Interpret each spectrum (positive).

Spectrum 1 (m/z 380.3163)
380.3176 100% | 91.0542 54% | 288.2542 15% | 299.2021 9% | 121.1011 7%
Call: Composition C23H42NO3+; not identified further. (p = 0.92). Retention 3.3 min.
Peak formulas, by exact mass: 380.3176: C23H42NO3+ (precursor); 288.2542: C16H34NO3+ loss of C7H8; 121.1011: C9H13+; 91.0542: C7H7+

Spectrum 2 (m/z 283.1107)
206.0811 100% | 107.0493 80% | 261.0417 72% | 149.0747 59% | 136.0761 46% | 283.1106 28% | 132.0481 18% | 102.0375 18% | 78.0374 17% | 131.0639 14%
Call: Ion C13H19N2O3S+, likely [M+H]+ of C13H18N2O3S; structure open. (p = 0.97). Retention 3.2 min.
Peak formulas, by exact mass: 283.1106: C13H19N2O3S+ (precursor); 206.0811: C11H12NO3+ loss of C2H7NS; 149.0747: C5H13N2OS+; 136.0761: C8H10NO+; 132.0481: C5H10NOS+; 131.0639: C5H11N2S+; 107.0493: C7H7O+; 102.0375: C4H8NS+; 78.0374: C2H8NS+
Structure candidates for C13H18N2O3S [M+H]+, most likely first: O=C(CCN=C(O)Cc1ccc(O)cc1)NCCS (in silico), p=0.12; other, p=0.88

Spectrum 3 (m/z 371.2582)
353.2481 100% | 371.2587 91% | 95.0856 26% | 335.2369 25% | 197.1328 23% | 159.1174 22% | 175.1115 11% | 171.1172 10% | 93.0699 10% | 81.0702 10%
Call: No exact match. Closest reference: Muricholic acid, CC(CCC(=O)O)C1CCC2C3C(O)C(O)C4CC(O)CCC4(C)C3CCC12C ([M+H-2H2O]+ 373.2737), shifted by -2.0157 (-H2). Ion formula C24H35O3+. The formula is firmer than the structure. Retention 3.3 min.
Peak formulas, by exact mass: 371.2587: C24H35O3+ (precursor); 353.2481: C24H33O2+ loss of H2O; 335.2369: C24H31O+ loss of 2 H2O; 197.1328: C15H17+; 175.1115: C12H15O+; 171.1172: C13H15+; 159.1174: C12H15+; 95.0856: C7H11+; 93.0699: C7H9+; 81.0702: C6H9+

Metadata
Organism or sample type: Rattus norvegicus
Instrument: Q Exactive
Preparation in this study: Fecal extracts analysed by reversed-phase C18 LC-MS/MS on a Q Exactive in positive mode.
Treatment: prebiotic diet
Setting: normal light-dark cycle
Material: feces
Study: ONR Primary - Rat - fecal
Repository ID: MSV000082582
